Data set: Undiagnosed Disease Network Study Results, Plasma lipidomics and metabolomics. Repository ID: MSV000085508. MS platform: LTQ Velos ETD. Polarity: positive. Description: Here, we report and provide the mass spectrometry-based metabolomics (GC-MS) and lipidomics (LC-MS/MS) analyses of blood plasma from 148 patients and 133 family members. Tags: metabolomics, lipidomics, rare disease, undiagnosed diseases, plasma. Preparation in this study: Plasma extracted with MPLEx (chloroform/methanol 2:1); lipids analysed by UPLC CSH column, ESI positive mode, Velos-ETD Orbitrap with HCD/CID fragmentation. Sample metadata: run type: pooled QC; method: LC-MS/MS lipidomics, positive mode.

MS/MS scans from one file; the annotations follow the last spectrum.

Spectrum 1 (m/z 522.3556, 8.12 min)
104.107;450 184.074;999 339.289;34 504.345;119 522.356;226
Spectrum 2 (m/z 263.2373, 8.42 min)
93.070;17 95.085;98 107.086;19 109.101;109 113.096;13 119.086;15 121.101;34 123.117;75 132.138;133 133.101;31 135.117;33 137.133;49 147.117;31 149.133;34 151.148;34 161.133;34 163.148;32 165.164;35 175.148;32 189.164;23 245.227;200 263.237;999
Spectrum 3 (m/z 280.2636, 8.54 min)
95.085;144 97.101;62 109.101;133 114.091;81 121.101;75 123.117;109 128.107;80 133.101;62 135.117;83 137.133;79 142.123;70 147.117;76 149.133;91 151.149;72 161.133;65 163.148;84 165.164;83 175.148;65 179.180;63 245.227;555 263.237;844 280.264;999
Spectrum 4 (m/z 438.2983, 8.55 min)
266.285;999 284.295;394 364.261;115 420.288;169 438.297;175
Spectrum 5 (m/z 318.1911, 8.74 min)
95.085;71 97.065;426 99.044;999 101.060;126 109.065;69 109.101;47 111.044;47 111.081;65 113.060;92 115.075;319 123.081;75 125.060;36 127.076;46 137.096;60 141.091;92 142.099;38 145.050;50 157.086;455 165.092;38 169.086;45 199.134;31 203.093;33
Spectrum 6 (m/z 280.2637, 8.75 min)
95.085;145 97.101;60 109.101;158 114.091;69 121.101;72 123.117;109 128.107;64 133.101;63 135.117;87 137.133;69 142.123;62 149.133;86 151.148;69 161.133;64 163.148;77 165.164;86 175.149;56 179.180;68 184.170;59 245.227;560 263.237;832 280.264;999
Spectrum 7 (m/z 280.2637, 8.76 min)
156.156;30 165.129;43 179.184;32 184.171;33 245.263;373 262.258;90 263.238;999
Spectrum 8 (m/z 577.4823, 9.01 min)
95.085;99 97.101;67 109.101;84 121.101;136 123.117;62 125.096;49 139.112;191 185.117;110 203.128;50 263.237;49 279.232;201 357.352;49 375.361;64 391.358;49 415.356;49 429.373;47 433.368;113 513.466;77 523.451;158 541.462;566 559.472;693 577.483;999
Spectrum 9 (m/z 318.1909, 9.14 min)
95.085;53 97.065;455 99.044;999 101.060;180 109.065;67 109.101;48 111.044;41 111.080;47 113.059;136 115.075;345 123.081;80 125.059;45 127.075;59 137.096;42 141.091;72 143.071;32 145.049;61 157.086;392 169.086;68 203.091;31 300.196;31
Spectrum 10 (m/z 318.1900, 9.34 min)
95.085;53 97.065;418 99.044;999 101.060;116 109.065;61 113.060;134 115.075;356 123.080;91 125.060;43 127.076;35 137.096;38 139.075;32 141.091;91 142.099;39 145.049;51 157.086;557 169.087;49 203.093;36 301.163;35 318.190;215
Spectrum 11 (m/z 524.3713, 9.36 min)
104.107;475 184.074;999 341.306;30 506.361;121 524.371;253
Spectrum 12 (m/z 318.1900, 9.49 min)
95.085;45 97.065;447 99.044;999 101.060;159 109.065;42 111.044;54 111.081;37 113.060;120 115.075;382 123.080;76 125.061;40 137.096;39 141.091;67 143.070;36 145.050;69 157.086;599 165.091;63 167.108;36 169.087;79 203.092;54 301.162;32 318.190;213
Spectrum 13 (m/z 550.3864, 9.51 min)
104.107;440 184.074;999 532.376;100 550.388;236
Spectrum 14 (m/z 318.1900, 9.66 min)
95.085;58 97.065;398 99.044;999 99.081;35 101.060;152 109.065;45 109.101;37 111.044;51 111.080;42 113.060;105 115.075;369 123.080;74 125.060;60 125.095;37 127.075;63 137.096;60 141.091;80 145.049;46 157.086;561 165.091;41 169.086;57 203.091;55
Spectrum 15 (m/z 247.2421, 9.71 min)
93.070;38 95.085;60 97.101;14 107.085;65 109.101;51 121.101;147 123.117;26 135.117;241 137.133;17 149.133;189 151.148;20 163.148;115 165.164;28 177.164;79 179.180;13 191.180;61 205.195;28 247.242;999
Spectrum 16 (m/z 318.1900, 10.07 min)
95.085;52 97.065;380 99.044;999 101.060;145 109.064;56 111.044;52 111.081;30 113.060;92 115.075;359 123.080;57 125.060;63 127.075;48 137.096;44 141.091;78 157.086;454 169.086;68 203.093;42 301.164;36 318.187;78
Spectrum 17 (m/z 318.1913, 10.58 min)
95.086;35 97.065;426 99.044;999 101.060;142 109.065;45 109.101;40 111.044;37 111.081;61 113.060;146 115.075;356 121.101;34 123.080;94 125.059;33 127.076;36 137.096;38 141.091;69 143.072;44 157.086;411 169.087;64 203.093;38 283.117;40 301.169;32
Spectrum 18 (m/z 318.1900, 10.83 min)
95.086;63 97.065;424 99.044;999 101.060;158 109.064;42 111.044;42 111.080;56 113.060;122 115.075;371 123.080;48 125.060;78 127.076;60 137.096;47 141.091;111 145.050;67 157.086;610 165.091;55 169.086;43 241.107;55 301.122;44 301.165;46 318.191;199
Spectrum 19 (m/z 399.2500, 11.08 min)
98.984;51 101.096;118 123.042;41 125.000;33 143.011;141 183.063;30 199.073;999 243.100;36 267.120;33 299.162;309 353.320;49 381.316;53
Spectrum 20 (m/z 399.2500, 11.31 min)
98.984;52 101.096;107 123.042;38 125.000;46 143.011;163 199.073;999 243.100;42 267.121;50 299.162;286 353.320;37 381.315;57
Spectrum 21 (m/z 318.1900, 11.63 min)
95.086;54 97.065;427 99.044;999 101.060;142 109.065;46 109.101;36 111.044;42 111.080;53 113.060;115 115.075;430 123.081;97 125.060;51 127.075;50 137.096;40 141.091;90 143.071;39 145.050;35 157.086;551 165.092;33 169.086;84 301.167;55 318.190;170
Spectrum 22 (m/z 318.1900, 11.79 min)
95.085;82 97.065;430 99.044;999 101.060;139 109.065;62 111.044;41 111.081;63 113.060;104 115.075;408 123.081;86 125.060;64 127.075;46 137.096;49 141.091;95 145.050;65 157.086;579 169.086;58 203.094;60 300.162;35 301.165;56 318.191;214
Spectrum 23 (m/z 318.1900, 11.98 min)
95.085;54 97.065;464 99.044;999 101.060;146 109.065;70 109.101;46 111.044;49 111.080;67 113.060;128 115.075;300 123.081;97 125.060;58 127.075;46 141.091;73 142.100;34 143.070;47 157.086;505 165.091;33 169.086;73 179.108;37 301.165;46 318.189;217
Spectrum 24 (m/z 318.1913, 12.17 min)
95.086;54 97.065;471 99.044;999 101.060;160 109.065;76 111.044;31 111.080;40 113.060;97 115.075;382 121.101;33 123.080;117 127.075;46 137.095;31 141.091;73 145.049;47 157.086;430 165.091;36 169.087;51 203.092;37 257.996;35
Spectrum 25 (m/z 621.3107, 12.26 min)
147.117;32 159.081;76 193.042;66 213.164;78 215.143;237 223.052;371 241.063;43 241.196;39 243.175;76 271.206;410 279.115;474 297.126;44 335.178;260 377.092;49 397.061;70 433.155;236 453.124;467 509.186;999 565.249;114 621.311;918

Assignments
1 (522.3556): Level 3: LPC 18:1 | C26H52NO7P | [M+H]+. The chain is known only by its carbons and double bonds.
2 (263.2373): Fragments: 245.227 C18H29+, 165.164 C12H21+, 137.133 C10H17+, 123.117 C9H15+, 109.101 C8H13+, 95.085 C7H11+. Ion formula C18H31O+; adduct and structure open. Class: Fatty Acyls.
3 (280.2636): Peaks explained: 263.237 C18H31O+, 245.227 C18H29+, 109.101 C8H13+, 95.085 C7H11+. Ion formula C18H34NO+; adduct and structure open. Class: Fatty Acyls.
4 (438.2983): Losses: H2O (water) to 420.288. [M+H]+ of LPE O-16:1, C21H44NO6P; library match, given at the level the spectrum supports. Class: ether lysophosphatidylethanolamine.
5 (318.1911): Likely formula C15H24O6 ([M+NH4]+, ion C15H28NO6+).
6 (280.2637): Ion formula C18H34NO+; adduct and structure open. Class: Fatty Acyls.
7 (280.2637): Ion formula C18H34NO+; adduct and structure open.
8 (577.4823): Ion formula C36H65O5+; adduct and structure open.
9 (318.1909): Fragments: 99.044 C5H7O2+, 97.065 C6H9O+. Ion formula C15H28NO6+; adduct and structure open.
10 (318.1900): Main product ions: 157.086 C8H13O3+, 115.075 C6H11O2+, 113.060 C6H9O2+, 101.060 C5H9O2+, 99.044 C5H7O2+, 97.065 C6H9O+. Likely formula C15H24O6 ([M+NH4]+, ion C15H28NO6+).
11 (524.3713): Fragments are those of a lysophosphatidylcholine. Mass fits LPC 18:0, C26H54NO7P, as [M+H]+. The spectrum gives chain length, not branching or attachment site.
12 (318.1900): Likely formula C15H24O6 ([M+NH4]+, ion C15H28NO6+).
13 (550.3864): Level 3: LPC 20:1 | C28H56NO7P | [M+H]+.
14 (318.1900): Main product ions: 157.086 C8H13O3+, 99.044 C5H7O2+. Likely formula C15H24O6 ([M+NH4]+, ion C15H28NO6+).
15 (247.2421): Ion formula C18H31+; adduct and structure open. Possibly formed in the source.
16 (318.1900): Likely formula C15H24O6 ([M+NH4]+, ion C15H28NO6+).
17 (318.1913): Main product ions: 99.044 C5H7O2+, 97.065 C6H9O+. Likely formula C15H24O6 ([M+NH4]+, ion C15H28NO6+).
18 (318.1900): Peaks explained: 157.086 C8H13O3+, 115.075 C6H11O2+, 99.044 C5H7O2+, 97.065 C6H9O+. Likely formula C15H24O6 ([M+NH4]+, ion C15H28NO6+).
19 (399.2500): Main product ions: 299.162 C12H28O6P+, 243.100 C8H20O6P+, 199.073 C6H16O5P+, 143.011 C2H8O5P+, 101.096 C6H13O+, 98.984 H4O4P+. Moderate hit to Tri(butoxyethyl)phosphate, C(COP(=O)(OCCOCCCC)OCCOCCCC)OCCCC; C18H39O7P as [M+H]+. The formula is firmer than the structure. Compound class: Organic acids and derivatives / Organic phosphoric acids and derivatives.
20 (399.2500): [M+H]+ of C18H39O7P. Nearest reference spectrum Tri(butoxyethyl)phosphate, CCCCOCCOP(=O)(OCCOCCCC)OCCOCCCC; the fit is partial, so an isomer is as likely. (Organic acids and derivatives / Organic phosphoric acids and derivatives)
21 (318.1900): Fragments: 157.086 C8H13O3+, 115.075 C6H11O2+, 113.060 C6H9O2+, 101.060 C5H9O2+, 99.044 C5H7O2+, 97.065 C6H9O+. Likely formula C15H24O6 ([M+NH4]+, ion C15H28NO6+).
22 (318.1900): Likely formula C15H24O6 ([M+NH4]+, ion C15H28NO6+).
23 (318.1900): Fragment formulas: 157.086 C8H13O3+, 115.075 C6H11O2+, 99.044 C5H7O2+, 97.065 C6H9O+. Likely formula C15H24O6 ([M+NH4]+, ion C15H28NO6+).
24 (318.1913): Fragment formulas: 157.086 C8H13O3+, 123.080 C8H11O+, 115.075 C6H11O2+, 101.060 C5H9O2+, 99.044 C5H7O2+, 97.065 C6H9O+. Likely formula C15H24O6 ([M+NH4]+, ion C15H28NO6+).
25 (621.3107): Fragments: 509.186 C25H35O7P2+, 453.124 C21H27O7P2+, 335.178 C19H28O3P+, 279.115 C15H20O3P+, 271.206 C19H27O+, 223.052 C11H12O3P+. Likely formula C33H50O7P2 ([M+H]+, ion C33H51O7P2+). Class: Benzene and substituted derivatives.
Ranked candidates for C33H50O7P2 [M+H]+: 0.30 CC(C)(C)c1ccc(OP2OCC3(CO2)COP(=O)(Oc2ccc(C(C)(C)C)cc2C(C)(C)C)OC3)c(C(C)(C)C)c1 | 0.04 CC(C)(C)c1ccc(OP2(=O)OCC3(CO2)COP(=O)(c2ccc(C(C)(C)C)cc2C(C)(C)C)OC3)c(C(C)(C)C)c1 (in silico) | 0.66 none of these
